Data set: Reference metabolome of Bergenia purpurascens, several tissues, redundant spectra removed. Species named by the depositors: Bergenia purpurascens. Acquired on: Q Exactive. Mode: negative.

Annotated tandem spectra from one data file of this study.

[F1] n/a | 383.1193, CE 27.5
LARGE | 191.056 [C7H11O6-]
SMALL | 85.030 [C4H5O2-], 93.034, 127.040, 192.060
What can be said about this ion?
Ion formula C14H23O12-; adduct and structure open.

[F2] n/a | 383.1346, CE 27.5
LARGE | 123.009, 124.017 [C6H4O3-•], 177.056 [C10H9O3-]
MEDIUM | 191.035 [C10H7O4-], 203.071 [C12H11O3-], 220.074 [C12H12O4-•], 221.082 [C12H13O4-], 383.133 [C18H23O9- precursor]
SMALL | 59.014 [C2H3O2-], 95.014 [C5H3O2-]
What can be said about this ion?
Level 4: C18H24O9 | [M-H]-.

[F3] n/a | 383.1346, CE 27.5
LARGE | 137.024 [C7H5O3-], 163.040 [C9H7O3-], 192.079 [C11H12O3-•], 193.087 [C11H13O3-], 221.082 [C12H13O4-]
MEDIUM | 93.035 [C6H5O-], 123.009, 191.071 [C11H11O3-], 220.074 [C12H12O4-•], 383.133 [C18H23O9- precursor]
Best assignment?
C18H23O9-; most likely C18H24O9 as [M-H]-. No structure assigned.

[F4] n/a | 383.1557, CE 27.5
LARGE | 59.014 [C2H3O2-]
MEDIUM | 71.014 [C3H3O2-], 89.024 [C3H5O3-]
SMALL | 101.024 [C4H5O3-], 113.025 [C5H5O3-], 119.035 [C4H7O4-], 179.056 [C6H11O6-]
Annotation?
Ion formula C15H27O11-; adduct and structure open.

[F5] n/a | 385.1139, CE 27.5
LARGE | 119.050 [C8H7O-], 163.040 [C9H7O3-]
MEDIUM | 61.988, 85.030 [C4H5O2-]
SMALL | 59.014 [C2H3O2-], 120.053, 164.043, 191.020 [C6H7O7-], 192.007, 327.072
What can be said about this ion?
Ion formula C17H21O10-; adduct and structure open.

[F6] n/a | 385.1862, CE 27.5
LARGE | 59.014 [C2H3O2-], 71.014 [C3H3O2-], 89.024 [C3H5O3-], 165.092 [C10H13O2-]
MEDIUM | 85.029 [C4H5O2-], 101.024 [C4H5O3-], 113.024 [C5H5O3-], 119.035 [C4H7O4-]
SMALL | 57.034 [C3H5O-], 187.113 [C13H15O-]
What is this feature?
C19H29O8-; most likely C19H30O8 as [M-H]-. No structure assigned.

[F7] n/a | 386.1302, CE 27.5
LARGE | 61.988
MEDIUM | 59.014 [C2H3O2-]
SMALL | 85.030, 89.025
Annotation?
Level 4: C13H24NO12-.

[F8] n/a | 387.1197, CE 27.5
LARGE | 311.104 [C17H15N2O4- loss of C2H4O3]
MEDIUM | 160.040 [C9H6NO2-], 188.035 [C10H6NO3-], 218.046 [C11H8NO4-], 267.113 [C16H15N2O2-], 281.057 [C15H9N2O4-], 312.107, 337.083 [C18H13N2O5- loss of CH6O2], 355.093 [C18H15N2O6- loss of CH4O], 387.119 [C19H19N2O7- precursor]
Annotation?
C19H19N2O7-; most likely C19H20N2O7 as [M-H]-. No structure assigned.

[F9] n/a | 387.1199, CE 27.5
LARGE | 311.104 [C17H15N2O4- loss of C2H4O3]
MEDIUM | 160.041 [C9H6NO2-], 188.035 [C10H6NO3-], 218.046 [C11H8NO4-], 225.113, 267.113 [C16H15N2O2-], 281.057 [C15H9N2O4-], 312.107, 337.083 [C18H13N2O5- loss of CH6O2], 355.093 [C18H15N2O6- loss of CH4O]
Annotation?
C19H19N2O7-; most likely C19H20N2O7 as [M-H]-. No structure assigned.

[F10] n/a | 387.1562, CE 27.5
LARGE | 152.072 [C8H10NO2-], 190.051 [C10H8NO3-], 387.156 [C20H23N2O6- precursor]
MEDIUM | 107.038 [C6H5NO-•], 122.061 [C7H8NO-], 158.025, 222.077 [C11H12NO4-]
SMALL | 131.038, 132.046 [C8H6NO-], 162.056 [C9H8NO2-]
What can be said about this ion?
C20H23N2O6-; most likely C20H24N2O6 as [M-H]-. No structure assigned.

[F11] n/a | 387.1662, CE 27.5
LARGE | 59.014 [C2H3O2-], 387.166 [C18H27O9- precursor]
MEDIUM | 71.014 [C3H3O2-], 89.024 [C3H5O3-], 101.024 [C4H5O3-], 163.113 [C11H15O-]
SMALL | 85.030 [C4H5O2-], 113.025 [C5H5O3-], 119.035 [C4H7O4-], 207.103
Annotation?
C18H27O9-; most likely C18H28O9 as [M-H]-. No structure assigned.
Possible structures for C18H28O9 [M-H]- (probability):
12:4+3O fatty acyl hexoside, O=C(O)CC1CCC(=O)C1CC=CCCOC1OC(CO)C(O)C(O)C1O, p=30%
CC=CC(CC1C(=O)CCC1CC(=O)O)OC1OC(CO)C(O)C(O)C1O, p=7%
beta-Glucopyranosyl-11-hydroxyjasmonic acid, CC(C=CCC1C(=O)CCC1CC(=O)O)OC1OC(CO)C(O)C(O)C1O, p=5%
O=C(O)CC1CCC(=O)C1CC=CCCOC1C(CO)OC(O)C(O)C1O, p=4%
CCC=CCC1C(=O)CC(OC2OC(CO)C(O)C(O)C2O)C1CC(=O)O, p=4%
none of these, p=50%

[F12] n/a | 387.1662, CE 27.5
LARGE | 59.014 [C2H3O2-], 387.166 [C18H27O9- precursor]
MEDIUM | 71.014 [C3H3O2-], 89.024 [C3H5O3-], 207.103 [C12H15O3-]
SMALL | 85.030, 101.024 [C4H5O3-], 113.025 [C5H5O3-], 119.035 [C4H7O4-], 163.113 [C11H15O-]
Which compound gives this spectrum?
C18H27O9-; most likely C18H28O9 as [M-H]-. No structure assigned.
Possible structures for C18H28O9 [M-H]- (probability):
12:4+3O fatty acyl hexoside, O=C(O)CC1CCC(=O)C1CC=CCCOC1OC(CO)C(O)C(O)C1O, p=30%
CC=CC(CC1C(=O)CCC1CC(=O)O)OC1OC(CO)C(O)C(O)C1O, p=7%
beta-Glucopyranosyl-11-hydroxyjasmonic acid, CC(C=CCC1C(=O)CCC1CC(=O)O)OC1OC(CO)C(O)C(O)C1O, p=5%
O=C(O)CC1CCC(=O)C1CC=CCCOC1C(CO)OC(O)C(O)C1O, p=4%
CCC=CCC1C(=O)CC(OC2OC(CO)C(O)C(O)C2O)C1CC(=O)O, p=4%
none of these, p=50%
